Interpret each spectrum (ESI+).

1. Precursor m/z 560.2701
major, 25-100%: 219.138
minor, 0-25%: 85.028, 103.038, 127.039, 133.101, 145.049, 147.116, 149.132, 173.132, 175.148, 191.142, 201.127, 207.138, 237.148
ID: Ion C26H42NO12+, likely [M+NH4]+ of C26H38O12; structure open. Eluted at 696 s.
Peaks:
- 85.028 C4H5O2+
- 103.038 C4H7O3+
- 127.039 C6H7O3+
- 145.049 C6H9O4+
- 147.116 C11H15+
- 149.132 C11H17+
- 173.132 C13H17+
- 175.148 C13H19+
- 191.142 C13H19O+
- 201.127 C14H17O+
- 219.138 C14H19O2+
- 237.148 C14H21O3+

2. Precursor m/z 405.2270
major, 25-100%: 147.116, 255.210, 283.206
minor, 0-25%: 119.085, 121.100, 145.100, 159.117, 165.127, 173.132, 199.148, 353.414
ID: Composition C23H33O6+; not identified further. Class: Prenol lipids. Eluted at 658 s.
Peaks:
- 119.085 C9H11+
- 121.100 C9H13+
- 145.100 C11H13+
- 147.116 C11H15+
- 159.117 C12H15+
- 165.127 C11H17O+
- 173.132 C13H17+
- 199.148 C15H19+
- 255.210 C19H27+
- 283.206 C20H27O+

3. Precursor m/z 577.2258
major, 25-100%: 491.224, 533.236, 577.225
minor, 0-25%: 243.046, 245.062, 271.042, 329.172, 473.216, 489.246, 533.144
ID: Ion C27H38NaO12+, likely [M+Na]+ of C27H38O12; structure open. Eluted at 677 s.
Peaks:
- 245.062 C8H14NaO7+
- 271.042 C9H12NaO8+
- 329.172 C18H26NaO4+
- 473.216 C26H33O8+
- 491.224 C24H36NaO9+
- 533.236 C26H38NaO10+
- 577.225 C27H38NaO12+ (precursor)

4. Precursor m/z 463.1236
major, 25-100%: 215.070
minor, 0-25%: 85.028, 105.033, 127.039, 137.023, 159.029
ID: Composition C22H23O11+; not identified further. Eluted at 665 s.
Peaks:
- 105.033 C7H5O+
- 137.023 C7H5O3+
- 215.070 C13H11O3+

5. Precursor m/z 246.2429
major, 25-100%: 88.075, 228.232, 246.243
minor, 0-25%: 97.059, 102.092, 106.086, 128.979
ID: Composition C14H32NO2+; not identified further. Eluted at 676 s.
Peaks:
- 228.232 C14H30NO+
- 246.243 C14H32NO2+ (precursor)

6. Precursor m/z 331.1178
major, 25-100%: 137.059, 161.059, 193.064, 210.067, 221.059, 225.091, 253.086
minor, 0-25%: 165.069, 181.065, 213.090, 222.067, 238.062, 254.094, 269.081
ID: Ion C18H19O6+, likely [M+H]+ of C18H18O6; structure open. Eluted at 666 s.
Chance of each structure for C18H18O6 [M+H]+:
- Ficusal, COc1cc(C2Oc3c(OC)cc(C=O)cc3C2CO)ccc1O 34%
- COc1cc(O)cc(C2Oc3c(OC)cc(C=O)cc3C2CO)c1 5%
- 3,4-bis(4-hydroxy-3-methoxyphenyl)oxolan-2-one, COc1cc(C2COC(=O)C2c2ccc(O)c(OC)c2)ccc1O 5%
- other 56%
Peaks:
- 137.059 C8H9O2+
- 161.059 C10H9O2+
- 165.069 C13H9+
- 181.065 C13H9O+
- 193.064 C14H9O+
- 210.067 C14H10O2+•
- 213.090 C14H13O2+
- 221.059 C15H9O2+
- 222.067 C15H10O2+•
- 225.091 C15H13O2+
- 238.062 C15H10O3+•
- 253.086 C16H13O3+
- 254.094 C16H14O3+•
- 269.081 C16H13O4+

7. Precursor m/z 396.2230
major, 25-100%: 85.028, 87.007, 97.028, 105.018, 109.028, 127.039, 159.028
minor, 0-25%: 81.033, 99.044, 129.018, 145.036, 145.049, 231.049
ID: Ion C17H34NO9+, likely [M+NH4]+ of C17H30O9; structure open. Class: Fatty Acyls. Eluted at 685 s.
Chance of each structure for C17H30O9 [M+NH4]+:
- CCCCCCCCOC1OC(COC(=O)CC(=O)O)C(O)C(O)C1O (in silico) 17%
- other 83%
Peaks:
- 81.033 C5H5O+
- 85.028 C4H5O2+
- 87.007 C3H3O3+
- 97.028 C5H5O2+
- 99.044 C5H7O2+
- 105.018 C3H5O4+
- 109.028 C6H5O2+
- 127.039 C6H7O3+
- 129.018 C5H5O4+
- 145.049 C6H9O4+
- 159.028 C6H7O5+

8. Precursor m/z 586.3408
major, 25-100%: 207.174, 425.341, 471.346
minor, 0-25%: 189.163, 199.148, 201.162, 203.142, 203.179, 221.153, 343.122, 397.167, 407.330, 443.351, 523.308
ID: Ion C30H52NO8S+, likely [M+NH4]+ of C30H48O8S; structure open. Class: Prenol lipids. Eluted at 694 s.
Peaks:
- 189.163 C14H21+
- 199.148 C15H19+
- 203.142 C14H19O+
- 203.179 C15H23+
- 207.174 C14H23O+
- 221.153 C14H21O2+
- 397.167 C20H29O6S+
- 407.330 C29H43O+
- 425.341 C29H45O2+
- 443.351 C29H47O3+
- 523.308 C29H47O6S+

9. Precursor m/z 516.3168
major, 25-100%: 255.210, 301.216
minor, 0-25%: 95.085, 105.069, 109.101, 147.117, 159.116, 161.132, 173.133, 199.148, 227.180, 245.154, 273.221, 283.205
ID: Ion C26H46NO9+, likely [M+NH4]+ of C26H42O9; structure open. Eluted at 658 s.
Peaks:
- 95.085 C7H11+
- 105.069 C8H9+
- 109.101 C8H13+
- 147.117 C11H15+
- 159.116 C12H15+
- 161.132 C12H17+
- 173.133 C13H17+
- 199.148 C15H19+
- 227.180 C17H23+
- 255.210 C19H27+
- 273.221 C19H29O+
- 283.205 C20H27O+

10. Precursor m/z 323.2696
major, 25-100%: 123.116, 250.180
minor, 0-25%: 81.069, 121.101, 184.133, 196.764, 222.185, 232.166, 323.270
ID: Ion C19H35N2O2+, likely [M+H]+ of C19H34N2O2; structure open. Eluted at 683 s.
Chance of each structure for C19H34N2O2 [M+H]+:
- CCC(C)Cc1c(C)c(O)n(C2CC(C)(C)NC(C)(C)C2)c1O 26%
- CCCCCCC1CC(=O)N(C2CC(C)(C)NC(C)(C)C2)C1=O (in silico) 13%
- CCC(C)C1C(=O)N(C2CC(C)(C)NC(C)(C)C2)C(=O)C1(C)C 4%
- other 57%
Peaks:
- 81.069 C6H9+
- 123.116 C9H15+
- 184.133 C10H18NO2+
- 222.185 C14H24NO+
- 250.180 C15H24NO2+
- 323.270 C19H35N2O2+ (precursor)

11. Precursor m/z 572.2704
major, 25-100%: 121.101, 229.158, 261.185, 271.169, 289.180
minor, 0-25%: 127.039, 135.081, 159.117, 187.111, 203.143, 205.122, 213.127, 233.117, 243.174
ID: Ion C27H42NO12+, likely [M+NH4]+ of C27H38O12; structure open. Eluted at 677 s.
Peaks:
- 121.101 C9H13+
- 127.039 C6H7O3+
- 135.081 C9H11O+
- 159.117 C12H15+
- 187.111 C13H15O+
- 203.143 C14H19O+
- 205.122 C13H17O2+
- 213.127 C15H17O+
- 229.158 C16H21O+
- 233.117 C14H17O3+
- 243.174 C17H23O+
- 261.185 C17H25O2+
- 271.169 C18H23O2+
- 289.180 C18H25O3+

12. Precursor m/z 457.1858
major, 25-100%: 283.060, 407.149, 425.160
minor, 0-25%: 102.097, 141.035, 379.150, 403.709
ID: Composition C25H29O8+; not identified further. Eluted at 680 s.
Peaks:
- 283.060 C16H11O5+
- 425.160 C24H25O7+

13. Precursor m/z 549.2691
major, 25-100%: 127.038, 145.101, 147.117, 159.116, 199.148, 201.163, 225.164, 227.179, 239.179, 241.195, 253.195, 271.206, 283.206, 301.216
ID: Composition C29H41O10+; not identified further. Eluted at 682 s.
Peaks:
- 127.038 C6H7O3+
- 145.101 C11H13+
- 147.117 C11H15+
- 159.116 C12H15+
- 199.148 C15H19+
- 201.163 C15H21+
- 225.164 C17H21+
- 227.179 C17H23+
- 239.179 C18H23+
- 241.195 C18H25+
- 253.195 C19H25+
- 271.206 C19H27O+
- 283.206 C20H27O+

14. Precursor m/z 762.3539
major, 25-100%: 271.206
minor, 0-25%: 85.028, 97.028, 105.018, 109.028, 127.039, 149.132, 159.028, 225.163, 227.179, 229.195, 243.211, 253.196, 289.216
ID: Ion C35H56NO17+, likely [M+NH4]+ of C35H52O17; structure open. Class: Prenol lipids. Eluted at 680 s.
Peaks:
- 85.028 C4H5O2+
- 97.028 C5H5O2+
- 105.018 C3H5O4+
- 109.028 C6H5O2+
- 127.039 C6H7O3+
- 149.132 C11H17+
- 159.028 C6H7O5+
- 225.163 C17H21+
- 227.179 C17H23+
- 229.195 C17H25+
- 271.206 C19H27O+
- 289.216 C19H29O2+

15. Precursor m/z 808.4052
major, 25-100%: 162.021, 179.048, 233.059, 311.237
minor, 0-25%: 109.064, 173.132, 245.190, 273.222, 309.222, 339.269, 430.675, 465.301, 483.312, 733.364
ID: No confident match or formula. Eluted at 694 s.

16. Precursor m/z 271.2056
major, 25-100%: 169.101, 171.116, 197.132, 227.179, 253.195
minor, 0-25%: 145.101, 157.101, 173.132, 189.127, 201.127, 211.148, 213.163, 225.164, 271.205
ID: Composition C19H27O+; not identified further. Eluted at 681 s.
Peaks:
- 145.101 C11H13+
- 157.101 C12H13+
- 169.101 C13H13+
- 171.116 C13H15+
- 173.132 C13H17+
- 189.127 C13H17O+
- 197.132 C15H17+
- 201.127 C14H17O+
- 211.148 C16H19+
- 213.163 C16H21+
- 225.164 C17H21+
- 227.179 C17H23+
- 253.195 C19H25+
- 271.205 C19H27O+ (precursor)

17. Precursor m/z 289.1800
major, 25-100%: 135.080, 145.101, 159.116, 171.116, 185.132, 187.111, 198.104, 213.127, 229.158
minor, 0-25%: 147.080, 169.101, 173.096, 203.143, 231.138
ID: Composition C18H25O3+; not identified further. Eluted at 656 s.
Peaks:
- 135.080 C9H11O+
- 145.101 C11H13+
- 147.080 C10H11O+
- 159.116 C12H15+
- 169.101 C13H13+
- 171.116 C13H15+
- 173.096 C12H13O+
- 185.132 C14H17+
- 187.111 C13H15O+
- 198.104 C14H14O+•
- 203.143 C14H19O+
- 213.127 C15H17O+
- 229.158 C16H21O+
- 231.138 C15H19O2+

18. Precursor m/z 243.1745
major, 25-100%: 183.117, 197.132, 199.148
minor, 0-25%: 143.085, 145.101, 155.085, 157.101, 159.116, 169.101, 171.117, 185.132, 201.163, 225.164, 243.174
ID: Composition C17H23O+; not identified further. Eluted at 684 s.
Peaks:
- 143.085 C11H11+
- 145.101 C11H13+
- 155.085 C12H11+
- 157.101 C12H13+
- 159.116 C12H15+
- 169.101 C13H13+
- 171.117 C13H15+
- 183.117 C14H15+
- 185.132 C14H17+
- 197.132 C15H17+
- 199.148 C15H19+
- 201.163 C15H21+
- 225.164 C17H21+
- 243.174 C17H23O+ (precursor)

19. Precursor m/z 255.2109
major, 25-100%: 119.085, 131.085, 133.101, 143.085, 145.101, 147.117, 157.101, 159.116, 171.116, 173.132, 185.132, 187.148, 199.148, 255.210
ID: Composition C19H27+; not identified further. Eluted at 669 s.
Peaks:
- 119.085 C9H11+
- 131.085 C10H11+
- 133.101 C10H13+
- 143.085 C11H11+
- 145.101 C11H13+
- 147.117 C11H15+
- 157.101 C12H13+
- 159.116 C12H15+
- 171.116 C13H15+
- 173.132 C13H17+
- 185.132 C14H17+
- 187.148 C14H19+
- 199.148 C15H19+
- 255.210 C19H27+ (precursor)

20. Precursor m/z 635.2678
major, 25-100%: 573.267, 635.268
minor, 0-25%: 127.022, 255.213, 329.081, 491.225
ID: Ion C30H44NaO13+, likely [M+Na]+ of C30H44O13; structure open. Eluted at 674 s.
Peaks:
- 573.267 C29H42NaO10+
- 635.268 C30H44NaO13+ (precursor)

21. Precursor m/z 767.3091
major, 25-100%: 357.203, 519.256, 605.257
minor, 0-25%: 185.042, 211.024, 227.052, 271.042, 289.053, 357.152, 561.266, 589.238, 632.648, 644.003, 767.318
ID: Ion C35H52NaO17+, likely [M+Na]+ of C35H52O17; structure open. Eluted at 681 s.
Peaks:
- 227.052 C8H12NaO6+
- 271.042 C9H12NaO8+
- 289.053 C9H14NaO9+
- 357.203 C20H30NaO4+

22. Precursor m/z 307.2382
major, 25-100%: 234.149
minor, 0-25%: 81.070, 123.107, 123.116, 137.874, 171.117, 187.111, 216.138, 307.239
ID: Composition C18H31N2O2+; not identified further. Eluted at 663 s.
Chance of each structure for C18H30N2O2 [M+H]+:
- CC1CCC2C(=O)N(C3CC(C)(C)NC(C)(C)C3)C(=O)C2C1 23%
- CC1CCCc2c1c(O)n(C1CC(C)(C)NC(C)(C)C1)c2O 6%
- other 71%
Peaks:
- 123.116 C9H15+
- 234.149 C14H20NO2+
- 307.239 C18H31N2O2+ (precursor)

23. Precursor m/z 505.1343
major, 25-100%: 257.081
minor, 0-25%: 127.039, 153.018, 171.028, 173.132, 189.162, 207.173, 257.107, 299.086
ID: Composition C24H25O12+; not identified further. Eluted at 685 s.
Peaks:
- 153.018 C7H5O4+
- 171.028 C7H7O5+
- 257.081 C15H13O4+

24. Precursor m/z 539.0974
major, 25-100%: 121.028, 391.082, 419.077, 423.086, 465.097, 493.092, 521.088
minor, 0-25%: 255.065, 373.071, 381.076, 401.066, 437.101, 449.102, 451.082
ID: Ion C30H19O10+, likely [M+H]+ of C30H18O10; structure open. Eluted at 687 s.
Peaks:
- 121.028 C7H5O2+
- 255.065 C15H11O4+
- 423.086 C26H15O6+
- 437.101 C27H17O6+
- 449.102 C28H17O6+
- 493.092 C29H17O8+

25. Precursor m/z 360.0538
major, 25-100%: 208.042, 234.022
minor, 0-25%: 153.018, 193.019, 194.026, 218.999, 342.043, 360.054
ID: Ion C17H14NO6S+, likely [M+H]+ of C17H13NO6S; structure open. Eluted at 694 s.
Peaks:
- 153.018 C7H5O4+
- 194.026 C9H8NO2S+
- 208.042 C10H10NO2S+
- 234.022 C11H8NO3S+
- 360.054 C17H14NO6S+ (precursor)

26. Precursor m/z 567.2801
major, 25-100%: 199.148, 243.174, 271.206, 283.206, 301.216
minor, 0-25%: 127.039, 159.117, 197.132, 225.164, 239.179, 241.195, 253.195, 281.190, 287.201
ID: Composition C29H43O11+; not identified further. Eluted at 683 s.
Peaks:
- 127.039 C6H7O3+
- 159.117 C12H15+
- 197.132 C15H17+
- 199.148 C15H19+
- 225.164 C17H21+
- 239.179 C18H23+
- 241.195 C18H25+
- 243.174 C17H23O+
- 253.195 C19H25+
- 271.206 C19H27O+
- 281.190 C20H25O+
- 283.206 C20H27O+
- 287.201 C19H27O2+
- 301.216 C20H29O2+

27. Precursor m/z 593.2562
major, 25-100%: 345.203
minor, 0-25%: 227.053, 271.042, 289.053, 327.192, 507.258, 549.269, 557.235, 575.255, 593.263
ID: Ion C28H42NaO12+, likely [M+Na]+ of C28H42O12; structure open. Eluted at 690 s.
Peaks:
- 271.042 C9H12NaO8+
- 289.053 C9H14NaO9+
- 327.192 C19H28NaO3+
- 345.203 C19H30NaO4+

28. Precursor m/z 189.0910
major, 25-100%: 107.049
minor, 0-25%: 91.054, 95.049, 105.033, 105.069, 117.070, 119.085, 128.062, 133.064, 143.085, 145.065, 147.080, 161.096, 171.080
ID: Composition C12H13O2+; not identified further. Eluted at 696 s.
Peaks:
- 91.054 C7H7+
- 95.049 C6H7O+
- 105.033 C7H5O+
- 105.069 C8H9+
- 107.049 C7H7O+
- 117.070 C9H9+
- 119.085 C9H11+
- 128.062 C10H8+•
- 133.064 C9H9O+
- 143.085 C11H11+
- 145.065 C10H9O+
- 147.080 C10H11O+
- 161.096 C11H13O+
- 171.080 C12H11O+

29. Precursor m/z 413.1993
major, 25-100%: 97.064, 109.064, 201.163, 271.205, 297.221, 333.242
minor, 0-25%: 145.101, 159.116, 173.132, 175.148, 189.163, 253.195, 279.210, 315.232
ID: Ion C21H33O6S+, likely [M+H]+ of C21H32O6S; structure open. Class: Steroids and steroid derivatives. Eluted at 694 s.
Peaks:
- 97.064 C6H9O+
- 109.064 C7H9O+
- 145.101 C11H13+
- 159.116 C12H15+
- 173.132 C13H17+
- 175.148 C13H19+
- 189.163 C14H21+
- 201.163 C15H21+
- 253.195 C19H25+
- 271.205 C19H27O+
- 315.232 C21H31O2+
- 333.242 C21H33O3+

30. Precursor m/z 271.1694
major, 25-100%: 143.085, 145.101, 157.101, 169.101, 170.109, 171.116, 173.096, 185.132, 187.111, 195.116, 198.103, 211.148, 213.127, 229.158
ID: Composition C18H23O2+; not identified further. Eluted at 656 s.
Peaks:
- 143.085 C11H11+
- 145.101 C11H13+
- 157.101 C12H13+
- 169.101 C13H13+
- 170.109 C13H14+•
- 171.116 C13H15+
- 173.096 C12H13O+
- 185.132 C14H17+
- 187.111 C13H15O+
- 195.116 C15H15+
- 198.103 C14H14O+•
- 211.148 C16H19+
- 213.127 C15H17O+
- 229.158 C16H21O+

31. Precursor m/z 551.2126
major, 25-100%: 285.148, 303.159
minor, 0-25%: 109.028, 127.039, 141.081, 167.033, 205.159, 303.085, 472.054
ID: Composition C27H35O12+; not identified further. Eluted at 678 s.
Peaks:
- 127.039 C6H7O3+
- 285.148 C18H21O3+
- 303.085 C16H15O6+
- 303.159 C18H23O4+

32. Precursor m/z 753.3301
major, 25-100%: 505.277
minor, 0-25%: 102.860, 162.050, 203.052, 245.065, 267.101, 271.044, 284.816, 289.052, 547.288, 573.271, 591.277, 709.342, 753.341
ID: Ion C35H54NaO16+, likely [M+Na]+ of C35H54O16; structure open. Eluted at 682 s.
Peaks:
- 203.052 C6H12NaO6+
- 289.052 C9H14NaO9+
- 573.271 C22H46NaO15+
- 591.277 C29H44NaO11+

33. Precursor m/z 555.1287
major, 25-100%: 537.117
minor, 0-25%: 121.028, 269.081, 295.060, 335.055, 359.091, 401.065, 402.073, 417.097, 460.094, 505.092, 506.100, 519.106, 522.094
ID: Ion C31H23O10+, likely [M+H]+ of C31H22O10; structure open. Eluted at 677 s.
Peaks:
- 269.081 C16H13O4+
- 335.055 C19H11O6+
- 401.065 C23H13O7+
- 417.097 C24H17O7+
- 505.092 C30H17O8+
- 519.106 C31H19O8+
- 537.117 C31H21O9+

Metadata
Sample origin: Sorghum bicolor
Acquired on: Orbitrap Fusion
Study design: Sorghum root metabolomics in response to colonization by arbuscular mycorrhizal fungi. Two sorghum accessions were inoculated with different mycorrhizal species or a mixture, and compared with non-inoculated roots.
Material: root
Strain: accession PI29
Method: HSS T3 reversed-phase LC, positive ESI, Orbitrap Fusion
Data set: Sorghum Root Metabolomics
MassIVE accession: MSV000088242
